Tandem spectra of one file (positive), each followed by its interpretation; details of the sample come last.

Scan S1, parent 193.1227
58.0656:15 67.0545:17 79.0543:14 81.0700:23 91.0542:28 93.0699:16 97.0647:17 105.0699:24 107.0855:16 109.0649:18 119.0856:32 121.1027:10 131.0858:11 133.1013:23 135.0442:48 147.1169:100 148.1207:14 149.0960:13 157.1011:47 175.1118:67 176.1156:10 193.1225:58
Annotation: The ion is C12H17O2+. Possibly formed in the source. (p = 1.00). Retention 2.9 min.
Fragment ions: 193.1225: C12H17O2+ (precursor); 175.1118: C12H15O+; 157.1011: C12H13+; 149.0960: C10H13O+; 147.1169: C11H15+; 135.0442: C8H7O2+; 133.1013: C10H13+; 131.0858: C10H11+; 119.0856: C9H11+; 109.0649: C7H9O+; 107.0855: C8H11+; 105.0699: C8H9+; 97.0647: C6H9O+; 93.0699: C7H9+; 91.0542: C7H7+; 81.0700: C6H9+; 79.0543: C6H7+; 67.0545: C5H7+

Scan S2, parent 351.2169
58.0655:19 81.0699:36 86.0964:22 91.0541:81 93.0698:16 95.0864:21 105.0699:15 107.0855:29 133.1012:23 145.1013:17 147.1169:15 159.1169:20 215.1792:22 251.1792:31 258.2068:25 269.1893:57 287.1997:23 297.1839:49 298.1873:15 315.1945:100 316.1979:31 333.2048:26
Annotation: C20H31O5+ fits the precursor and fragments; [M+H]+ of C20H30O5. Structure not assigned. Retention 2.9 min.
Fragment ions: 333.2048: C20H29O4+; 315.1945: C20H27O3+; 297.1839: C20H25O2+; 287.1997: C19H27O2+; 269.1893: C19H25O+; 251.1792: C19H23+; 215.1792: C16H23+; 159.1169: C12H15+; 147.1169: C11H15+; 145.1013: C11H13+; 133.1012: C10H13+; 107.0855: C8H11+; 105.0699: C8H9+; 95.0864: C7H11+; 93.0698: C7H9+; 91.0541: C7H7+; 81.0699: C6H9+

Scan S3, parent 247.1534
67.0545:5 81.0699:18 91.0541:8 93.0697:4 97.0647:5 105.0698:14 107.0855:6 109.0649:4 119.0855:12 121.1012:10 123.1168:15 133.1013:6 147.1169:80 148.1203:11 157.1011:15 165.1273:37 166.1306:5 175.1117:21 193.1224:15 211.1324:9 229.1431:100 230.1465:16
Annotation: Likely formula C12H22O5 ([M+H]+, ion C12H23O5+). (p = 0.99). Retention 2.9 min.
Structure candidates for C12H22O5 [M+H]+, most likely first: 3-hydroxydodecanedioic acid, O=C(O)CCCCCCCCC(O)CC(=O)O 43%; 6-hydroxydodecanedioic acid, O=C(O)CCCCCC(O)CCCCC(=O)O 8%; 5-hydroxydodecanedioic acid, O=C(O)CCCCCCC(O)CCCC(=O)O 5%; not listed 44%
Fragment ions: 229.1431: C12H21O4+; 211.1324: C12H19O3+; 193.1224: C12H17O2+; 175.1117: C12H15O+; 165.1273: C11H17O+; 157.1011: C12H13+; 147.1169: C11H15+; 133.1013: C10H13+; 123.1168: C9H15+; 121.1012: C9H13+; 119.0855: C9H11+; 109.0649: C7H9O+; 107.0855: C8H11+; 105.0698: C8H9+; 97.0647: C6H9O+; 91.0541: C7H7+; 81.0699: C6H9+; 67.0545: C5H7+

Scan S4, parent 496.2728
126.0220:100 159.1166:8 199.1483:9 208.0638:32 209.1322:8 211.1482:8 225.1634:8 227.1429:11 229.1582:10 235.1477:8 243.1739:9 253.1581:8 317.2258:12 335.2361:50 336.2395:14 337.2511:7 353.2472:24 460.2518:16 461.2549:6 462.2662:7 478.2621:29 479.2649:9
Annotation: The ion is C26H42NO6S+. Class: Steroids and steroid derivatives. (p = 1.00). Retention 2.9 min.
Fragment ions: 478.2621: C26H40NO5S+; 460.2518: C26H38NO4S+; 353.2472: C24H33O2+; 337.2511: C24H33O+; 335.2361: C24H31O+; 317.2258: C24H29+; 253.1581: C18H21O+; 243.1739: C17H23O+; 235.1477: C18H19+; 229.1582: C16H21O+; 227.1429: C16H19O+; 225.1634: C17H21+; 211.1482: C16H19+; 209.1322: C16H17+; 208.0638: C7H14NO4S+; 199.1483: C15H19+; 159.1166: C12H15+; 126.0220: C2H8NO3S+

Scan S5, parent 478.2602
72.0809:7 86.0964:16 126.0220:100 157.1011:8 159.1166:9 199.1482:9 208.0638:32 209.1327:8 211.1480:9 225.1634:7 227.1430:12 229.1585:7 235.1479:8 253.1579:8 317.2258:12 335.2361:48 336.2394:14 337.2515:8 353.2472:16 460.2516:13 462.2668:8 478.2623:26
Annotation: The ion is C26H40NO5S+. Class: Steroids and steroid derivatives. Possibly formed in the source. (p = 1.00). Retention 2.9 min.
Fragment ions: 478.2623: C26H40NO5S+ (precursor); 460.2516: C26H38NO4S+; 353.2472: C24H33O2+; 337.2515: C24H33O+; 335.2361: C24H31O+; 317.2258: C24H29+; 253.1579: C18H21O+; 235.1479: C18H19+; 229.1585: C16H21O+; 227.1430: C16H19O+; 225.1634: C17H21+; 211.1480: C16H19+; 209.1327: C16H17+; 208.0638: C7H14NO4S+; 199.1482: C15H19+; 159.1166: C12H15+; 157.1011: C12H13+; 126.0220: C2H8NO3S+; 86.0964: C5H12N+; 72.0809: C4H10N+

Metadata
Species: Mus musculus
Mass spectrometer: Q Exactive
Study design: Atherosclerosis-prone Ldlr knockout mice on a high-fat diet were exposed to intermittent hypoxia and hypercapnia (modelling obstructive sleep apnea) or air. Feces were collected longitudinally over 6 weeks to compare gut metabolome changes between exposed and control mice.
This injection: treatment: air (control); medium: high-fat diet; material: feces; genotype: Ldlr knockout; time: age 12 weeks; method: RPLC positive mode Q Exactive; health: healthy
Data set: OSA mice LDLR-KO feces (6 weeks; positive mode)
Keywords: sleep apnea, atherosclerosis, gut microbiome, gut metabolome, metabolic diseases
